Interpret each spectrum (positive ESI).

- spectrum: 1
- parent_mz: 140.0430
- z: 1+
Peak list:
70.0652   4
74.0965   10
84.0809   5
94.0652   6
95.0604   9
98.0213   4 C2H5NNaO2+
112.0758   5
112.0868   2
116.9719   5
122.0325   63 C3H5N3NaO+
122.0600   6
123.0165   4 C3H4N2NaO2+
123.0552   2
140.0431   100 precursor
C3H7N3NaO2+; most likely C3H7N3O2 as [M+Na]+. No structure assigned. Class: Carboxylic acids and derivatives. Collision energy 30.

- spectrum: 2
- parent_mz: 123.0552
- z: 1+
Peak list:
80.0496   6 C5H6N+
82.0401   2
95.0492   4
95.0604   2 C5H7N2+
96.0444   2 C5H6NO+
96.0557   2
106.0288   5 C6H4NO+
123.0553   100 precursor
The ion is C6H7N2O+. Class: Pyridines and derivatives. Collision energy 30.

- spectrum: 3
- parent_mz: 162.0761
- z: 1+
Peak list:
43.0178   5 C2H3O+
58.0652   9 C3H8N+
59.0730   14
60.0808   57 C3H10N+
84.0445   7 C4H6NO+
85.0285   38 C4H5O2+
100.0392   10 C4H6NO2+
102.0550   20 C4H8NO2+
102.0914   26
103.0390   100 C4H7O3+
120.0032   9
144.0655   17 C6H10NO3+
144.9983   5
162.0763   43 precursor
The ion is C6H12NO4+. Collision energy 30.
Candidates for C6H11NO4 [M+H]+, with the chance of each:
  3-aminoadipic acid, NC(CCC(=O)O)CC(=O)O, p=0.05
  Aminoadipate, NC(CCCC(=O)O)C(=O)O, p=0.04
  6-amino-4-hydroxy-6-oxohexanoic acid, NC(=O)CC(O)CCC(=O)O, p=0.04
  none of these, p=0.87

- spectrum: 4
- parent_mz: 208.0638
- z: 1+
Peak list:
69.0335   12 C4H5O+
73.0105   5 C3H5S+
87.0441   10 C4H7O2+
101.0055   5 C4H5OS+
119.0160   100 C4H7O2S+
144.0477   3
160.0968   3
163.0864   3
172.0968   4
190.0531   6 C7H12NO3S+
190.1070   11
191.0371   50 C7H11O4S+
191.0813   4
208.0634   21 precursor
The ion is C7H14NO4S+. Class: Carboxylic acids and derivatives. Collision energy 30.

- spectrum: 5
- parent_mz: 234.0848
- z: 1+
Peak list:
84.0808   2
124.0869   92 C6H10N3+
146.0689   3
152.0818   15 C7H10N3O+
174.0637   31 C7H9N3NaO+
192.0741   3
216.1230   3
226.8443   2
226.8490   4
234.0849   100 precursor
C9H13N3NaO3+; most likely C9H13N3O3 as [M+Na]+. No structure assigned. Class: Carboxylic acids and derivatives. Collision energy 30.

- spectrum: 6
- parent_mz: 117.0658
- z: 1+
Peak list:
42.0338   8 C2H4N+
70.0651   2
71.0604   27 C3H7N2+
71.0685   6
72.0445   6 C3H6NO+
72.0808   7
75.0553   1
76.0394   34 C2H6NO2+
99.0553   2 C4H7N2O+
100.0393   14 C4H6NO2+
100.0757   1
100.1120   1
117.0658   100 precursor
The ion is C4H9N2O2+. Class: Carboxylic acids and derivatives. Collision energy 30.

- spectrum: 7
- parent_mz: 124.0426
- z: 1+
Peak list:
41.0386   3 C3H5+
42.0338   2 C2H4N+
43.0542   6 C3H7+
44.0495   17 C2H6N+
59.0730   2
62.9900   1 CH3OS+
63.9852   5
83.0605   4
96.0445   1
97.0761   1
106.0321   30 C3H8NOS+
107.0161   12 C3H7O2S+
107.0604   1
124.0430   100 precursor
C3H10NO2S+; most likely C3H9NO2S as [M+H]+. No structure assigned. Collision energy 30.
Candidates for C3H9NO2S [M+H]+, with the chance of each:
  2-aminopropane-1-sulfinic acid, CC(N)CS(=O)O, p=0.13
  C=S(=O)(O)CCN, p=0.05
  none of these, p=0.82

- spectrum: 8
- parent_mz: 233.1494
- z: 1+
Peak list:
58.0652   13 C3H8N+
84.0808   50 C5H10N+
128.1069   25 C7H14NO+
130.0861   15 C6H12NO2+
162.0550   16
173.1284   7 C8H17N2O2+
190.0862   21
191.1388   10 C8H19N2O3+
197.1282   4 C10H17N2O2+
215.1393   5 C10H19N2O3+
226.8493   12
226.8539   13
233.1497   100 precursor
C10H21N2O4+; most likely C10H20N2O4 as [M+H]+. No structure assigned. Class: Carboxylic acids and derivatives. Collision energy 30.
Candidates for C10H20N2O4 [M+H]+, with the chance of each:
  CC(=O)NC(CCCCNCCO)C(=O)O (in silico), p=0.14
  none of these, p=0.86

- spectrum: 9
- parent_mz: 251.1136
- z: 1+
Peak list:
57.0700   4 C4H9+
59.0493   4 C3H7O+
81.0700   3 C6H9+
82.0527   5
86.0601   8 C4H8NO+
110.0712   29 C5H8N3+
154.0475   3 C5H6N4O2+•
160.0869   4 C9H10N3+
166.0613   4 C7H8N3O2+
178.0979   4 C9H12N3O+
226.8456   6
226.8489   9
233.1220   3
251.1144   100 precursor
The ion is C11H15N4O3+. Class: Carboxylic acids and derivatives. Collision energy 30.

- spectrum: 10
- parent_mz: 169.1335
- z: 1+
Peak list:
72.0444   5 C3H6NO+
84.0808   3
97.0761   3
100.0757   100 C5H10NO+
123.0553   25
125.0709   4 C6H9N2O+
169.1335   34 precursor
The ion is C9H17N2O+. Collision energy 30.

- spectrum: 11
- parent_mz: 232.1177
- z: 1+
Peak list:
56.0495   7 C3H6N+
81.0336   16 C5H5O+
82.0653   5 C5H8N+
83.0605   10
85.0285   19 C4H5O2+
87.0441   10 C4H7O2+
98.0601   19 C5H8NO+
104.0495   10 C7H6N+
128.0706   100 C6H10NO2+
214.0968   10
214.1077   10 C10H16NO4+
226.8437   6
226.8499   6
232.1181   90 precursor
The ion is C10H18NO5+. Collision energy 30.

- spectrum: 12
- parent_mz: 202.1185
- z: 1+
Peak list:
46.0651   3
57.0448   2
70.0652   54 C4H8N+
71.0492   19
71.0604   50 C3H7N2+
72.0809   4
74.0600   2
88.0758   10
88.0870   4 C3H10N3+
114.0549   4 C5H8NO2+
115.0389   4 C5H7O3+
158.1288   6 C7H16N3O+
172.0717   6
202.1185   100 precursor
Formula C8H15N3O3, ion [M+H]+. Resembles 2-Oxo-5-(3,3-dimethylguanidine-1-yl)pentanoic acid (CN(C)C(=N)NCCCC(=O)C(=O)O) but not peak for peak; possibly an isomer. Collision energy 30.

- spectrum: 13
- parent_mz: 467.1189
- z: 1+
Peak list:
85.0285   6 C4H5O2+
123.0440   46 C7H7O2+
139.0389   100 C7H7O3+
141.0181   3
147.0440   10 C9H7O2+
151.0391   5 C8H7O3+
163.0390   6 C9H7O3+
165.0545   16 C9H9O3+
226.8489   8
273.0757   12 C15H13O5+
291.0861   36 C15H15O6+
315.0712   3
449.1070   5 C21H21O11+
467.1125   12
The ion is C21H23O12+. Class: Flavonoids. Collision energy 30.

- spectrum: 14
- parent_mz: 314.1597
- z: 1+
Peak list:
85.0286   6 C4H5O2+
121.0647   100 C8H9O+
152.1072   6 C9H14NO+
165.0774   7
182.1034   8
226.8414   9
226.8576   8
296.0733   9
314.1612   54 precursor
The ion is C15H24NO6+. Collision energy 30.

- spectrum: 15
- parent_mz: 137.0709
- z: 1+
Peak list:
81.0448   1 C4H5N2+
91.0543   1
92.0495   1 C6H6N+
94.0652   5 C6H8N+
109.0760   2 C6H9N2+
110.0600   2 C6H8NO+
137.0709   100 precursor
The ion is C7H9N2O+. Possibly formed in the source. Collision energy 30.

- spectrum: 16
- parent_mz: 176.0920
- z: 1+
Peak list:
61.0397   1
71.0492   2 C4H7O+
86.0602   2 C4H8NO+
86.9930   2
88.0757   9 C4H10NO+
114.0912   1 C6H12NO+
116.0422   1
116.0705   1 C5H10NO2+
130.0650   2
132.0210   4
134.0188   8
158.0299   1
158.0812   4 C7H12NO3+
176.0917   100 precursor
C7H14NO4+; most likely C7H13NO4 as [M+H]+. No structure assigned. Collision energy 30.

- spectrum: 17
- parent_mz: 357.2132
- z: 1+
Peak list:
70.0652   14 C4H8N+
84.0445   3 C4H6NO+
114.0661   48 C4H8N3O+
124.0756   6 C7H10NO+
129.1022   3 C6H13N2O+
142.0862   7 C7H12NO2+
152.0706   11 C8H10NO2+
168.0894   3
170.0812   3 C8H12NO3+
226.8491   3
229.1546   13 C11H21N2O3+
298.1395   4 C13H20N3O5+
340.1868   5 C16H26N3O5+
357.2132   100 precursor
Ion C16H29N4O5+; neutral C16H28N4O5, RDBE 5; structure open. Collision energy 30.

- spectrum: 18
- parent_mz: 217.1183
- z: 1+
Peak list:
70.0652   46 C4H8N+
109.0760   100 C6H9N2+
112.0757   14 C6H10NO+
112.0869   11
115.0866   20 C5H11N2O+
116.0706   32 C5H10NO2+
157.0972   16 C7H13N2O2+
158.0812   60 C7H12NO3+
158.0923   14
175.1188   19
181.0972   13 C9H13N2O2+
199.1077   90 C9H15N2O3+
200.1029   20
217.1181   83 precursor
C9H17N2O4+; most likely C9H16N2O4 as [M+H]+. No structure assigned. Collision energy 30.

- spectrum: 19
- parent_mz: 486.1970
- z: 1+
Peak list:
54.0220   6
85.0284   74 C4H5O2+
149.0595   20 C9H9O2+
226.8360   7
226.8494   35
226.8530   32
251.0914   13 C13H15O5+
310.1646   70 C16H24NO5+
486.1951   100 precursor
C22H32NO11+; most likely C22H31NO11 as [M+H]+. No structure assigned. Collision energy 30.
Candidates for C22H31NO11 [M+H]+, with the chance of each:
  C[N+](C)(C)CC(CC(=O)[O-])OC(=O)CCc1cccc(OC2OC(C(=O)O)C(O)C(O)C2O)c1 (in silico), p=0.15
  C[N+](C)(C)CC(CC(=O)[O-])OC(=O)CCc1ccccc1OC1OC(C(=O)O)C(O)C(O)C1O (in silico), p=0.04
  none of these, p=0.81

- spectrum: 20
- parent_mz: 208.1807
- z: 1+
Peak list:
70.0651   68 C4H8N+
72.0808   48 C4H10N+
84.0808   18 C5H10N+
94.0652   20 C6H8N+
96.0808   13 C6H10N+
110.0963   15 C7H12N+
119.0161   18
120.0807   35 C8H10N+
122.0964   10 C8H12N+
139.1229   22 C8H15N2+
190.1072   11
191.0372   12
191.1541   19 C12H19N2+
208.1805   100 precursor
The ion is C12H22N3+. Collision energy 30.
